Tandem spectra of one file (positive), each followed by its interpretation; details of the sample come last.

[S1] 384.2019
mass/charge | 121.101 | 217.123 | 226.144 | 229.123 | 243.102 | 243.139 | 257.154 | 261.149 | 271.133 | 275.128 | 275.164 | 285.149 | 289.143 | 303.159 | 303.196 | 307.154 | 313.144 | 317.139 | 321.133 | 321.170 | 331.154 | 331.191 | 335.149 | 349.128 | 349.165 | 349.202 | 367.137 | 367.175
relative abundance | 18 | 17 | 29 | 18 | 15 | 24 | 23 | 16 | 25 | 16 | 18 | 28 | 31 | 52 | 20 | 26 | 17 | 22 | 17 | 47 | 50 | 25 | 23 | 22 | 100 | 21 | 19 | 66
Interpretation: The ion is C19H30NO7+. Estimated probability 1.00. tR 394 s.
Peaks:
  m/z 217.123 C14H17O2+
  m/z 226.144 C12H20NO3+
  m/z 243.139 C16H19O2+
  m/z 257.154 C17H21O2+
  m/z 261.149 C16H21O3+
  m/z 271.133 C17H19O3+
  m/z 275.128 C16H19O4+
  m/z 275.164 C17H23O3+
  m/z 285.149 C18H21O3+
  m/z 289.143 C17H21O4+
  m/z 303.159 C18H23O4+
  m/z 307.154 C17H23O5+
  m/z 313.144 C19H21O4+
  m/z 317.139 C18H21O5+
  m/z 321.133 C17H21O6+
  m/z 321.170 C18H25O5+
  m/z 331.154 C19H23O5+
  m/z 335.149 C18H23O6+
  m/z 349.165 C19H25O6+
  m/z 367.175 C19H27O7+

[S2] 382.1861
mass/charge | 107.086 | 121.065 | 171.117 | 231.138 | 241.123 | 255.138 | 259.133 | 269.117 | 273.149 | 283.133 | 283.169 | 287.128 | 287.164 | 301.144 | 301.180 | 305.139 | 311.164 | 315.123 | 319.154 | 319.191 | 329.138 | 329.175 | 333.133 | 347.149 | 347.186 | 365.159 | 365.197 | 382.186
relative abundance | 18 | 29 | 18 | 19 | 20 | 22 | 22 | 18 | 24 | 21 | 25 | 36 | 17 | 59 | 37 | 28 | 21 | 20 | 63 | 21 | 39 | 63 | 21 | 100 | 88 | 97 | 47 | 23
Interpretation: Ion C19H28NO7+, likely [M+NH4]+ of C19H24O7; structure open. Estimated probability 0.95. tR 396 s.
Peaks:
  m/z 107.086 C8H11+
  m/z 121.065 C8H9O+
  m/z 171.117 C13H15+
  m/z 231.138 C15H19O2+
  m/z 241.123 C16H17O2+
  m/z 255.138 C17H19O2+
  m/z 259.133 C16H19O3+
  m/z 269.117 C17H17O3+
  m/z 273.149 C17H21O3+
  m/z 283.133 C18H19O3+
  m/z 287.128 C17H19O4+
  m/z 287.164 C18H23O3+
  m/z 301.144 C18H21O4+
  m/z 305.139 C17H21O5+
  m/z 315.123 C18H19O5+
  m/z 319.154 C18H23O5+
  m/z 329.138 C19H21O5+
  m/z 333.133 C18H21O6+
  m/z 347.149 C19H23O6+
  m/z 365.159 C19H25O7+
  m/z 382.186 C19H28NO7+ precursor

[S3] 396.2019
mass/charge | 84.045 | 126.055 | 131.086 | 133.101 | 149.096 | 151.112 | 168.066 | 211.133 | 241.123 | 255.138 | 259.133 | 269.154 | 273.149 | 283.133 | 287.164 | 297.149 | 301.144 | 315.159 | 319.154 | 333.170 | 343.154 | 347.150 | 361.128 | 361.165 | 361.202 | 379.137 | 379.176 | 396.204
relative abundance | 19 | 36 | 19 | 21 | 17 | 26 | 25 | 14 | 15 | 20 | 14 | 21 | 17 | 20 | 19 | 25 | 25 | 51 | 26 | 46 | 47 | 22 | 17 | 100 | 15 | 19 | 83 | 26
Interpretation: The ion is C20H30NO7+. Estimated probability 1.00. tR 392 s.
Peaks:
  m/z 151.112 C10H15O+
  m/z 168.066 C8H10NO3+
  m/z 211.133 C12H19O3+
  m/z 255.138 C17H19O2+
  m/z 259.133 C16H19O3+
  m/z 269.154 C18H21O2+
  m/z 273.149 C17H21O3+
  m/z 283.133 C18H19O3+
  m/z 287.164 C18H23O3+
  m/z 297.149 C19H21O3+
  m/z 301.144 C18H21O4+
  m/z 315.159 C19H23O4+
  m/z 319.154 C18H23O5+
  m/z 333.170 C19H25O5+
  m/z 343.154 C20H23O5+
  m/z 347.150 C19H23O6+
  m/z 361.165 C20H25O6+
  m/z 379.176 C20H27O7+
  m/z 396.204 C20H30NO7+ precursor

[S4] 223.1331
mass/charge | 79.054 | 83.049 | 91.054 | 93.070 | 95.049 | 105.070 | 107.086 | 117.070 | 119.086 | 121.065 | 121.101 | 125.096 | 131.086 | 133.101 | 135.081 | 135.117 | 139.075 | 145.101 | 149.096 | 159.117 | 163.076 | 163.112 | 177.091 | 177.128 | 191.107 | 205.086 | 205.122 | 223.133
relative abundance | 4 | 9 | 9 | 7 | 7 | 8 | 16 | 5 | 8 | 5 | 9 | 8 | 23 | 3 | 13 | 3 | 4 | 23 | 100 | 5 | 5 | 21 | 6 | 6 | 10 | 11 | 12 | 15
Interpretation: The ion is C13H19O3+. Estimated probability 1.00. tR 394 s.
Peaks:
  m/z 79.054 C6H7+
  m/z 83.049 C5H7O+
  m/z 91.054 C7H7+
  m/z 93.070 C7H9+
  m/z 95.049 C6H7O+
  m/z 105.070 C8H9+
  m/z 107.086 C8H11+
  m/z 117.070 C9H9+
  m/z 119.086 C9H11+
  m/z 121.065 C8H9O+
  m/z 125.096 C8H13O+
  m/z 135.081 C9H11O+
  m/z 159.117 C12H15+
  m/z 163.076 C10H11O2+
  m/z 163.112 C11H15O+
  m/z 177.091 C11H13O2+
  m/z 177.128 C12H17O+
  m/z 191.107 C12H15O2+
  m/z 205.122 C13H17O2+
  m/z 223.133 C13H19O3+ precursor

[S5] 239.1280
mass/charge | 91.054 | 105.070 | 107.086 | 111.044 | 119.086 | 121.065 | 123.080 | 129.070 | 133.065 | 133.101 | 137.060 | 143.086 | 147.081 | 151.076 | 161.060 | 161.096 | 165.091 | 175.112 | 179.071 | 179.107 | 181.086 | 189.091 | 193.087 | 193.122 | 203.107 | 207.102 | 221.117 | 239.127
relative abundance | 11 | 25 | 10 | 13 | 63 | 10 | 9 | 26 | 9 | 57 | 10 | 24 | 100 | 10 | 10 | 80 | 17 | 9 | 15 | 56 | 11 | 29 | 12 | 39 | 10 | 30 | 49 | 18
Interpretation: The ion is C13H19O4+. Estimated probability 1.00. tR 402 s.
Peaks:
  m/z 91.054 C7H7+
  m/z 105.070 C8H9+
  m/z 107.086 C8H11+
  m/z 111.044 C6H7O2+
  m/z 119.086 C9H11+
  m/z 121.065 C8H9O+
  m/z 123.080 C8H11O+
  m/z 129.070 C10H9+
  m/z 133.065 C9H9O+
  m/z 137.060 C8H9O2+
  m/z 143.086 C11H11+
  m/z 147.081 C10H11O+
  m/z 151.076 C9H11O2+
  m/z 161.060 C10H9O2+
  m/z 161.096 C11H13O+
  m/z 165.091 C10H13O2+
  m/z 175.112 C12H15O+
  m/z 179.071 C10H11O3+
  m/z 179.107 C11H15O2+
  m/z 181.086 C10H13O3+
  m/z 189.091 C12H13O2+
  m/z 193.087 C11H13O3+
  m/z 193.122 C12H17O2+
  m/z 203.107 C13H15O2+
  m/z 207.102 C12H15O3+
  m/z 221.117 C13H17O3+
  m/z 239.127 C13H19O4+ precursor

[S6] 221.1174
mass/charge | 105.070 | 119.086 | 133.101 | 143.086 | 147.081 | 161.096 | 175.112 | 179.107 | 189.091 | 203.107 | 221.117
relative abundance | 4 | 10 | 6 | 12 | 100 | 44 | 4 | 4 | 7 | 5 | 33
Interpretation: The ion is C13H17O3+. Estimated probability 1.00. tR 397 s.
Peaks:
  m/z 119.086 C9H11+
  m/z 143.086 C11H11+
  m/z 147.081 C10H11O+
  m/z 161.096 C11H13O+
  m/z 175.112 C12H15O+
  m/z 179.107 C11H15O2+
  m/z 189.091 C12H13O2+
  m/z 203.107 C13H15O2+
  m/z 221.117 C13H17O3+ precursor

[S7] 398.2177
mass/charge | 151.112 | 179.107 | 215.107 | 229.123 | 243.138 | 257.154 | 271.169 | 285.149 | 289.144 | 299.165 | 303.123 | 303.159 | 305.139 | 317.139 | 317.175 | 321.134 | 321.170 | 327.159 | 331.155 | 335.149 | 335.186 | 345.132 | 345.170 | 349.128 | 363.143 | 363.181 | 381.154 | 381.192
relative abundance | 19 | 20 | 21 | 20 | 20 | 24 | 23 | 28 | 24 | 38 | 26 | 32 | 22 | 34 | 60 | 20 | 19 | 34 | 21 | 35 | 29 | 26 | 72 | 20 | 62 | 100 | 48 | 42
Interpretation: Ion C20H32NO7+, likely [M+NH4]+ of C20H28O7; structure open. Estimated probability 0.99. tR 393 s.
Peaks:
  m/z 151.112 C10H15O+
  m/z 179.107 C11H15O2+
  m/z 215.107 C14H15O2+
  m/z 257.154 C17H21O2+
  m/z 271.169 C18H23O2+
  m/z 285.149 C18H21O3+
  m/z 289.144 C17H21O4+
  m/z 299.165 C19H23O3+
  m/z 303.123 C17H19O5+
  m/z 303.159 C18H23O4+
  m/z 305.139 C17H21O5+
  m/z 317.139 C18H21O5+
  m/z 317.175 C19H25O4+
  m/z 321.134 C17H21O6+
  m/z 321.170 C18H25O5+
  m/z 327.159 C20H23O4+
  m/z 331.155 C19H23O5+
  m/z 335.149 C18H23O6+
  m/z 335.186 C19H27O5+
  m/z 345.170 C20H25O5+
  m/z 363.181 C20H27O6+
  m/z 381.192 C20H29O7+

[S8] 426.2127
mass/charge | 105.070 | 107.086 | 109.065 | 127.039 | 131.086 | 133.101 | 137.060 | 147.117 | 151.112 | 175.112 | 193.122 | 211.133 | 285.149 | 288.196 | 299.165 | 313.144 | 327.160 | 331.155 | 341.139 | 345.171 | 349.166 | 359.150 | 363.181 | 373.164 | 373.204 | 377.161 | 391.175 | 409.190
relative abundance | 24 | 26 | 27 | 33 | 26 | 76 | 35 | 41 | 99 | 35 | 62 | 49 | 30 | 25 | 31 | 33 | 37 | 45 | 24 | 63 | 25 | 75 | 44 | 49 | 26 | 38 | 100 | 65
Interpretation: The ion is C21H32NO8+. Estimated probability 0.99. tR 390 s.
Peaks:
  m/z 105.070 C8H9+
  m/z 107.086 C8H11+
  m/z 109.065 C7H9O+
  m/z 127.039 C6H7O3+
  m/z 137.060 C8H9O2+
  m/z 147.117 C11H15+
  m/z 151.112 C10H15O+
  m/z 175.112 C12H15O+
  m/z 193.122 C12H17O2+
  m/z 211.133 C12H19O3+
  m/z 285.149 C18H21O3+
  m/z 288.196 C18H26NO2+
  m/z 299.165 C19H23O3+
  m/z 313.144 C19H21O4+
  m/z 327.160 C20H23O4+
  m/z 331.155 C19H23O5+
  m/z 341.139 C20H21O5+
  m/z 345.171 C20H25O5+
  m/z 359.150 C20H23O6+
  m/z 363.181 C20H27O6+
  m/z 373.164 C21H25O6+
  m/z 377.161 C20H25O7+
  m/z 391.175 C21H27O7+

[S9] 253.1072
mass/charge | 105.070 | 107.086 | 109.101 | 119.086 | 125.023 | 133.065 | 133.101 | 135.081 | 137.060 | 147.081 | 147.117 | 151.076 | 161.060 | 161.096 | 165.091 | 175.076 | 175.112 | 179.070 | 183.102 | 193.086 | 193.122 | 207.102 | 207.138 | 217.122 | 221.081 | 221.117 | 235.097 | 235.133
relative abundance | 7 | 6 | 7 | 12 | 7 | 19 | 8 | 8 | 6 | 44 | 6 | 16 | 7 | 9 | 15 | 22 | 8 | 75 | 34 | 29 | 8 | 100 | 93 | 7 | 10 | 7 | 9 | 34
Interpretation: The ion is C13H17O5+. Estimated probability 0.99. tR 397 s.
Peaks:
  m/z 105.070 C8H9+
  m/z 107.086 C8H11+
  m/z 109.101 C8H13+
  m/z 119.086 C9H11+
  m/z 125.023 C6H5O3+
  m/z 133.065 C9H9O+
  m/z 135.081 C9H11O+
  m/z 137.060 C8H9O2+
  m/z 147.081 C10H11O+
  m/z 147.117 C11H15+
  m/z 151.076 C9H11O2+
  m/z 161.060 C10H9O2+
  m/z 161.096 C11H13O+
  m/z 165.091 C10H13O2+
  m/z 175.076 C11H11O2+
  m/z 175.112 C12H15O+
  m/z 179.070 C10H11O3+
  m/z 183.102 C10H15O3+
  m/z 193.086 C11H13O3+
  m/z 207.102 C12H15O3+
  m/z 221.081 C12H13O4+
  m/z 235.097 C13H15O4+

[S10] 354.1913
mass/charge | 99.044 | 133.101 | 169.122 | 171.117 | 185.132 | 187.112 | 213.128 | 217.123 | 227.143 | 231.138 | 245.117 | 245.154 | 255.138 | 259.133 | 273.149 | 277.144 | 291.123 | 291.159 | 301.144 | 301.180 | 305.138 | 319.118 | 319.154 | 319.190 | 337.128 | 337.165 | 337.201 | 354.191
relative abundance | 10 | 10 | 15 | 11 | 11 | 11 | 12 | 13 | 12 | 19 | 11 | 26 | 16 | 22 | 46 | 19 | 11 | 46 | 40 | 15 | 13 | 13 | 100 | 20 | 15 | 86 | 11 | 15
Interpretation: Ion C18H28NO6+, likely [M+NH4]+ of C18H24O6; structure open. Estimated probability 0.98. tR 402 s.
Peaks:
  m/z 99.044 C5H7O2+
  m/z 169.122 C10H17O2+
  m/z 171.117 C13H15+
  m/z 185.132 C14H17+
  m/z 187.112 C13H15O+
  m/z 213.128 C15H17O+
  m/z 217.123 C14H17O2+
  m/z 227.143 C16H19O+
  m/z 231.138 C15H19O2+
  m/z 245.117 C15H17O3+
  m/z 245.154 C16H21O2+
  m/z 255.138 C17H19O2+
  m/z 259.133 C16H19O3+
  m/z 273.149 C17H21O3+
  m/z 277.144 C16H21O4+
  m/z 291.123 C16H19O5+
  m/z 291.159 C17H23O4+
  m/z 301.144 C18H21O4+
  m/z 305.138 C17H21O5+
  m/z 319.154 C18H23O5+
  m/z 337.165 C18H25O6+
  m/z 354.191 C18H28NO6+ precursor

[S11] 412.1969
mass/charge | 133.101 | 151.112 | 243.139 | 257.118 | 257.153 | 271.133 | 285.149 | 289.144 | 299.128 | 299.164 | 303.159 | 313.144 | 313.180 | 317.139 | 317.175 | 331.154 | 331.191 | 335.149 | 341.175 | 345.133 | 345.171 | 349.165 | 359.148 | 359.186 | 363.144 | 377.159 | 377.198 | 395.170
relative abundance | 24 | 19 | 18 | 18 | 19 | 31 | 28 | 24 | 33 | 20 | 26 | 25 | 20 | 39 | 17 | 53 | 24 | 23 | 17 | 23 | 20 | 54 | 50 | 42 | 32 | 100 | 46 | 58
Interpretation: Ion C20H30NO8+, likely [M+NH4]+ of C20H26O8; structure open. Estimated probability 0.94. tR 399 s.
Peaks:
  m/z 151.112 C10H15O+
  m/z 243.139 C16H19O2+
  m/z 257.153 C17H21O2+
  m/z 271.133 C17H19O3+
  m/z 285.149 C18H21O3+
  m/z 289.144 C17H21O4+
  m/z 299.128 C18H19O4+
  m/z 299.164 C19H23O3+
  m/z 303.159 C18H23O4+
  m/z 313.144 C19H21O4+
  m/z 317.139 C18H21O5+
  m/z 317.175 C19H25O4+
  m/z 331.154 C19H23O5+
  m/z 335.149 C18H23O6+
  m/z 345.133 C19H21O6+
  m/z 349.165 C19H25O6+
  m/z 363.144 C19H23O7+
  m/z 377.159 C20H25O7+
  m/z 395.170 C20H27O8+

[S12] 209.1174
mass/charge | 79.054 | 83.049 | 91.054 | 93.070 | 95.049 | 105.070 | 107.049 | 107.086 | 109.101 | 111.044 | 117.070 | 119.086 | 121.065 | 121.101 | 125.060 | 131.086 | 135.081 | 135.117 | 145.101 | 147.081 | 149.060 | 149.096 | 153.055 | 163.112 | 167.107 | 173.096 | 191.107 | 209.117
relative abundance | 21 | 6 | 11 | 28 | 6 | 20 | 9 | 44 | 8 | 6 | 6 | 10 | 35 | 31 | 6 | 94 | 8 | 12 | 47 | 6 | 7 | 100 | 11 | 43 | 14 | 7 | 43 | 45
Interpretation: The ion is C12H17O3+. Estimated probability 1.00. tR 395 s.
Peaks:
  m/z 79.054 C6H7+
  m/z 83.049 C5H7O+
  m/z 91.054 C7H7+
  m/z 93.070 C7H9+
  m/z 95.049 C6H7O+
  m/z 105.070 C8H9+
  m/z 107.049 C7H7O+
  m/z 107.086 C8H11+
  m/z 109.101 C8H13+
  m/z 111.044 C6H7O2+
  m/z 117.070 C9H9+
  m/z 119.086 C9H11+
  m/z 121.065 C8H9O+
  m/z 125.060 C7H9O2+
  m/z 135.081 C9H11O+
  m/z 135.117 C10H15+
  m/z 147.081 C10H11O+
  m/z 149.060 C9H9O2+
  m/z 153.055 C8H9O3+
  m/z 163.112 C11H15O+
  m/z 167.107 C10H15O2+
  m/z 173.096 C12H13O+
  m/z 191.107 C12H15O2+
  m/z 209.117 C12H17O3+ precursor

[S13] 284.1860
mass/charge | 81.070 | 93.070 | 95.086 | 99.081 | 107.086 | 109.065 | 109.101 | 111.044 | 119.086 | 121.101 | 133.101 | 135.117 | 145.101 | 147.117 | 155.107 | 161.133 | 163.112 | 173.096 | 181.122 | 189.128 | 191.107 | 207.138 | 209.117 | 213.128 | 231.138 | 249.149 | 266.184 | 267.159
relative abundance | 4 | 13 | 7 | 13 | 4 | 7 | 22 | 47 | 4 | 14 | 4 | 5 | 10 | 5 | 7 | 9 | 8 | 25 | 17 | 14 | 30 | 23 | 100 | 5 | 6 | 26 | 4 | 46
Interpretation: Ion C15H26NO4+, likely [M+NH4]+ of C15H22O4; structure open. Estimated probability 1.00. tR 394 s.
Peaks:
  m/z 93.070 C7H9+
  m/z 95.086 C7H11+
  m/z 99.081 C6H11O+
  m/z 107.086 C8H11+
  m/z 109.065 C7H9O+
  m/z 109.101 C8H13+
  m/z 111.044 C6H7O2+
  m/z 119.086 C9H11+
  m/z 135.117 C10H15+
  m/z 147.117 C11H15+
  m/z 155.107 C9H15O2+
  m/z 161.133 C12H17+
  m/z 163.112 C11H15O+
  m/z 173.096 C12H13O+
  m/z 181.122 C11H17O2+
  m/z 189.128 C13H17O+
  m/z 191.107 C12H15O2+
  m/z 207.138 C13H19O2+
  m/z 209.117 C12H17O3+
  m/z 213.128 C15H17O+
  m/z 231.138 C15H19O2+
  m/z 249.149 C15H21O3+
  m/z 267.159 C15H23O4+

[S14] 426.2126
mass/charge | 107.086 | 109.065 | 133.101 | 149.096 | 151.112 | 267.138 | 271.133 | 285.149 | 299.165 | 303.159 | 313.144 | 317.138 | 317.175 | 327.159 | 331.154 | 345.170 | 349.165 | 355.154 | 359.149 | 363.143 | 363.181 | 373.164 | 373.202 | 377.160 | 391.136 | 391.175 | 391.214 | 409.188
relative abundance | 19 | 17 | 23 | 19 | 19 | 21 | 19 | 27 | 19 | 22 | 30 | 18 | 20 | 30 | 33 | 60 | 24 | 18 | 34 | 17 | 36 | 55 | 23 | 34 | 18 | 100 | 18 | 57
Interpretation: Ion C21H32NO8+, likely [M+NH4]+ of C21H28O8; structure open. Estimated probability 0.97. tR 402 s.
Peaks:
  m/z 107.086 C8H11+
  m/z 109.065 C7H9O+
  m/z 151.112 C10H15O+
  m/z 267.138 C18H19O2+
  m/z 285.149 C18H21O3+
  m/z 299.165 C19H23O3+
  m/z 303.159 C18H23O4+
  m/z 313.144 C19H21O4+
  m/z 317.138 C18H21O5+
  m/z 317.175 C19H25O4+
  m/z 327.159 C20H23O4+
  m/z 331.154 C19H23O5+
  m/z 345.170 C20H25O5+
  m/z 349.165 C19H25O6+
  m/z 355.154 C21H23O5+
  m/z 359.149 C20H23O6+
  m/z 363.181 C20H27O6+
  m/z 373.164 C21H25O6+
  m/z 377.160 C20H25O7+
  m/z 391.175 C21H27O7+

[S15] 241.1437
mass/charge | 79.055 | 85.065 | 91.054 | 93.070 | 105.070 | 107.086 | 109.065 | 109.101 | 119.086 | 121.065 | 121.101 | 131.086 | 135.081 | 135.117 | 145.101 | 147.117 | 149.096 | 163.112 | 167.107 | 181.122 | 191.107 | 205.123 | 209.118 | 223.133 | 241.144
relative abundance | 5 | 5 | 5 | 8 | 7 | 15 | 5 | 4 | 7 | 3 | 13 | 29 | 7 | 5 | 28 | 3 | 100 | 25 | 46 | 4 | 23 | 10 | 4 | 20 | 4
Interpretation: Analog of 12-hydroxyjasmonic acid (O=C(O)CC1CCC(=O)C1CC=CCCO); mass difference +14.0157, +CH2. 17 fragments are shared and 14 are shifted. So [M+H]+ of C13H20O4. The link is tentative. tR 394 s.
Peaks:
  m/z 79.055 C6H7+
  m/z 85.065 C5H9O+
  m/z 91.054 C7H7+
  m/z 93.070 C7H9+
  m/z 105.070 C8H9+
  m/z 107.086 C8H11+
  m/z 109.065 C7H9O+
  m/z 119.086 C9H11+
  m/z 121.065 C8H9O+
  m/z 135.081 C9H11O+
  m/z 135.117 C10H15+
  m/z 163.112 C11H15O+
  m/z 167.107 C10H15O2+
  m/z 181.122 C11H17O2+
  m/z 191.107 C12H15O2+
  m/z 205.123 C13H17O2+
  m/z 209.118 C12H17O3+
  m/z 223.133 C13H19O3+
  m/z 241.144 C13H21O4+ precursor

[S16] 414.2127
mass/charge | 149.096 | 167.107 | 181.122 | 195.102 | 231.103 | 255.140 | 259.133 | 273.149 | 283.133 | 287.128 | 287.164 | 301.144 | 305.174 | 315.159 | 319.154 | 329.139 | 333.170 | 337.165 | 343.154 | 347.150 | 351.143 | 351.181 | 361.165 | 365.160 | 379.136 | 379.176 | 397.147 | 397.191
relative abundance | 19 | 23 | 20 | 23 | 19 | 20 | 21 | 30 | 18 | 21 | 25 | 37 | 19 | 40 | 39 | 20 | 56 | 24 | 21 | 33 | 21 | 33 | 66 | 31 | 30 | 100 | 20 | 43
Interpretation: Ion C20H32NO8+, likely [M+NH4]+ of C20H28O8; structure open. Estimated probability 0.96. tR 391 s.
Peaks:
  m/z 167.107 C10H15O2+
  m/z 181.122 C11H17O2+
  m/z 195.102 C11H15O3+
  m/z 273.149 C17H21O3+
  m/z 283.133 C18H19O3+
  m/z 287.128 C17H19O4+
  m/z 287.164 C18H23O3+
  m/z 301.144 C18H21O4+
  m/z 305.174 C18H25O4+
  m/z 315.159 C19H23O4+
  m/z 319.154 C18H23O5+
  m/z 329.139 C19H21O5+
  m/z 333.170 C19H25O5+
  m/z 337.165 C18H25O6+
  m/z 343.154 C20H23O5+
  m/z 347.150 C19H23O6+
  m/z 351.181 C19H27O6+
  m/z 361.165 C20H25O6+
  m/z 365.160 C19H25O7+
  m/z 379.176 C20H27O7+

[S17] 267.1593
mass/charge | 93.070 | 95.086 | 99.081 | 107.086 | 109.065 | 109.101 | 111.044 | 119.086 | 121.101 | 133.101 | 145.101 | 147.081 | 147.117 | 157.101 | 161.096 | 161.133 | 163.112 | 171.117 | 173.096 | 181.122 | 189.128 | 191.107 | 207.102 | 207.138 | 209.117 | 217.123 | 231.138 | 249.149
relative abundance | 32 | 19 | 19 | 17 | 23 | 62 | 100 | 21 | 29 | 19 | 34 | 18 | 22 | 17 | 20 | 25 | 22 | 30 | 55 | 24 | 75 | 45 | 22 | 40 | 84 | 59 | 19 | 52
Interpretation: The ion is C15H23O4+. Estimated probability 1.00. tR 400 s.
Peaks:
  m/z 93.070 C7H9+
  m/z 95.086 C7H11+
  m/z 99.081 C6H11O+
  m/z 107.086 C8H11+
  m/z 109.065 C7H9O+
  m/z 109.101 C8H13+
  m/z 111.044 C6H7O2+
  m/z 119.086 C9H11+
  m/z 147.081 C10H11O+
  m/z 147.117 C11H15+
  m/z 157.101 C12H13+
  m/z 161.096 C11H13O+
  m/z 161.133 C12H17+
  m/z 163.112 C11H15O+
  m/z 171.117 C13H15+
  m/z 173.096 C12H13O+
  m/z 181.122 C11H17O2+
  m/z 189.128 C13H17O+
  m/z 191.107 C12H15O2+
  m/z 207.102 C12H15O3+
  m/z 207.138 C13H19O2+
  m/z 209.117 C12H17O3+
  m/z 217.123 C14H17O2+
  m/z 231.138 C15H19O2+
  m/z 249.149 C15H21O3+

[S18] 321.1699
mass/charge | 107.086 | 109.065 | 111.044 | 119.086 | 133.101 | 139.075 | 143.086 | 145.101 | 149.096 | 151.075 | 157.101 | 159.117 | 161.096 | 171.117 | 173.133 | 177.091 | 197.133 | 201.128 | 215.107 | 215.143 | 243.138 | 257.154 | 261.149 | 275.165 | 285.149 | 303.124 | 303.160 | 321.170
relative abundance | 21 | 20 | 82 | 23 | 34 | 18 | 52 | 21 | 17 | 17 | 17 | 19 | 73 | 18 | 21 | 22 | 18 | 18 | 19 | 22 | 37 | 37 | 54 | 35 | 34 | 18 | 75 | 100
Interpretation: The ion is C18H25O5+. Estimated probability 0.99. tR 392 s.
Peaks:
  m/z 107.086 C8H11+
  m/z 109.065 C7H9O+
  m/z 111.044 C6H7O2+
  m/z 119.086 C9H11+
  m/z 139.075 C8H11O2+
  m/z 143.086 C11H11+
  m/z 151.075 C9H11O2+
  m/z 157.101 C12H13+
  m/z 159.117 C12H15+
  m/z 161.096 C11H13O+
  m/z 171.117 C13H15+
  m/z 173.133 C13H17+
  m/z 177.091 C11H13O2+
  m/z 197.133 C15H17+
  m/z 201.128 C14H17O+
  m/z 215.107 C14H15O2+
  m/z 215.143 C15H19O+
  m/z 243.138 C16H19O2+
  m/z 257.154 C17H21O2+
  m/z 261.149 C16H21O3+
  m/z 275.165 C17H23O3+
  m/z 285.149 C18H21O3+
  m/z 303.160 C18H23O4+
  m/z 321.170 C18H25O5+ precursor

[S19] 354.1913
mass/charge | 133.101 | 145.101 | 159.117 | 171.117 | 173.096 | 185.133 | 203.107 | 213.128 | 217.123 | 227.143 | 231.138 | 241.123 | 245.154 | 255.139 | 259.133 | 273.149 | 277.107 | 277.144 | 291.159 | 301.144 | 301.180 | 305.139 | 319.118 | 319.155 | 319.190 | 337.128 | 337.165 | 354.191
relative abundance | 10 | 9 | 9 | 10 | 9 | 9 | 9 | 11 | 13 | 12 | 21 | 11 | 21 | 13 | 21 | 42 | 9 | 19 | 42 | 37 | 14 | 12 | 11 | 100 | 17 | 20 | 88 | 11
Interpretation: Ion C18H28NO6+, likely [M+NH4]+ of C18H24O6; structure open. Estimated probability 0.99. tR 396 s.
Peaks:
  m/z 159.117 C12H15+
  m/z 171.117 C13H15+
  m/z 173.096 C12H13O+
  m/z 185.133 C14H17+
  m/z 203.107 C13H15O2+
  m/z 213.128 C15H17O+
  m/z 217.123 C14H17O2+
  m/z 227.143 C16H19O+
  m/z 231.138 C15H19O2+
  m/z 241.123 C16H17O2+
  m/z 245.154 C16H21O2+
  m/z 255.139 C17H19O2+
  m/z 259.133 C16H19O3+
  m/z 273.149 C17H21O3+
  m/z 277.107 C15H17O5+
  m/z 277.144 C16H21O4+
  m/z 291.159 C17H23O4+
  m/z 301.144 C18H21O4+
  m/z 305.139 C17H21O5+
  m/z 319.155 C18H23O5+
  m/z 337.165 C18H25O6+
  m/z 354.191 C18H28NO6+ precursor

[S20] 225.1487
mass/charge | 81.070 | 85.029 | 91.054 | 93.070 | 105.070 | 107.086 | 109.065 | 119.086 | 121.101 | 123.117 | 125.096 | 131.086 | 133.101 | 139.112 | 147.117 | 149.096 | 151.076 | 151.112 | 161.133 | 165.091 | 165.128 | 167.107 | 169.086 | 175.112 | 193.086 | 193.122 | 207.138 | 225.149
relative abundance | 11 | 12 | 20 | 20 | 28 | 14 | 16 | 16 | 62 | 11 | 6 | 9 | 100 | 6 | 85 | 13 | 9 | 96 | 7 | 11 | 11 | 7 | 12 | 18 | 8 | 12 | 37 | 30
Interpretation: Ion C13H21O3+, likely [M+H]+ of C13H20O3; structure open. Estimated probability 0.95. tR 393 s.
Peaks:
  m/z 81.070 C6H9+
  m/z 85.029 C4H5O2+
  m/z 91.054 C7H7+
  m/z 93.070 C7H9+
  m/z 105.070 C8H9+
  m/z 107.086 C8H11+
  m/z 109.065 C7H9O+
  m/z 119.086 C9H11+
  m/z 123.117 C9H15+
  m/z 125.096 C8H13O+
  m/z 139.112 C9H15O+
  m/z 147.117 C11H15+
  m/z 151.076 C9H11O2+
  m/z 151.112 C10H15O+
  m/z 161.133 C12H17+
  m/z 165.091 C10H13O2+
  m/z 165.128 C11H17O+
  m/z 167.107 C10H15O2+
  m/z 169.086 C9H13O3+
  m/z 175.112 C12H15O+
  m/z 193.122 C12H17O2+
  m/z 207.138 C13H19O2+
  m/z 225.149 C13H21O3+ precursor
Candidates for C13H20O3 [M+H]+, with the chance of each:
  0.22 Methyl jasmonate, CCC=CCC1C(=O)CCC1CC(=O)OC
  0.78 other

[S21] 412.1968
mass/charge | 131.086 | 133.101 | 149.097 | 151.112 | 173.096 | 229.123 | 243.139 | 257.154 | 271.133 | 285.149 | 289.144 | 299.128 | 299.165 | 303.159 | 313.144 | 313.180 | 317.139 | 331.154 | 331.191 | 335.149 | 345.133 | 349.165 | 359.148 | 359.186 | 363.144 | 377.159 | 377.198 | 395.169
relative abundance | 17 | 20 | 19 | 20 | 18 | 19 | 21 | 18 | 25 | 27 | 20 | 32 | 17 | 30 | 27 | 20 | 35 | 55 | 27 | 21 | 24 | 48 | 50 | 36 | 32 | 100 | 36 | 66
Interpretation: Ion C20H30NO8+, likely [M+NH4]+ of C20H26O8; structure open. Estimated probability 0.94. tR 392 s.
Peaks:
  m/z 151.112 C10H15O+
  m/z 173.096 C12H13O+
  m/z 229.123 C15H17O2+
  m/z 243.139 C16H19O2+
  m/z 257.154 C17H21O2+
  m/z 271.133 C17H19O3+
  m/z 285.149 C18H21O3+
  m/z 289.144 C17H21O4+
  m/z 299.128 C18H19O4+
  m/z 299.165 C19H23O3+
  m/z 303.159 C18H23O4+
  m/z 313.144 C19H21O4+
  m/z 317.139 C18H21O5+
  m/z 331.154 C19H23O5+
  m/z 335.149 C18H23O6+
  m/z 345.133 C19H21O6+
  m/z 349.165 C19H25O6+
  m/z 363.144 C19H23O7+
  m/z 377.159 C20H25O7+

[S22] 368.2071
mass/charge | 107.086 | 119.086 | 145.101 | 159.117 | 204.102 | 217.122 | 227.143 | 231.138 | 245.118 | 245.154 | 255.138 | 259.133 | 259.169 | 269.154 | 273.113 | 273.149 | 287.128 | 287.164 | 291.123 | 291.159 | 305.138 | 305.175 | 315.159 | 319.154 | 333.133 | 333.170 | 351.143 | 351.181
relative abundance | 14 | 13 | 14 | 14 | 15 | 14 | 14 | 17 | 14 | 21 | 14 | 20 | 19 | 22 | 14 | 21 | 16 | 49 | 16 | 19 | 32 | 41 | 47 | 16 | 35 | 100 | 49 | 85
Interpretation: Ion C19H30NO6+, likely [M+NH4]+ of C19H26O6; structure open. Estimated probability 0.98. tR 400 s.
Peaks:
  m/z 107.086 C8H11+
  m/z 119.086 C9H11+
  m/z 159.117 C12H15+
  m/z 204.102 C12H14NO2+
  m/z 217.122 C14H17O2+
  m/z 227.143 C16H19O+
  m/z 231.138 C15H19O2+
  m/z 245.154 C16H21O2+
  m/z 255.138 C17H19O2+
  m/z 259.133 C16H19O3+
  m/z 259.169 C17H23O2+
  m/z 269.154 C18H21O2+
  m/z 273.113 C16H17O4+
  m/z 273.149 C17H21O3+
  m/z 287.128 C17H19O4+
  m/z 287.164 C18H23O3+
  m/z 291.123 C16H19O5+
  m/z 291.159 C17H23O4+
  m/z 305.138 C17H21O5+
  m/z 305.175 C18H25O4+
  m/z 315.159 C19H23O4+
  m/z 319.154 C18H23O5+
  m/z 333.170 C19H25O5+
  m/z 351.181 C19H27O6+

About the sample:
Source given for the study: Ocean Environmental Samples
Mass spectrometer: Q Exactive
Method: Q Exactive
Setting: ocean, CCE P2107 cruise
Data set: 220420 CCEP2107JA EnvMetabOrbi
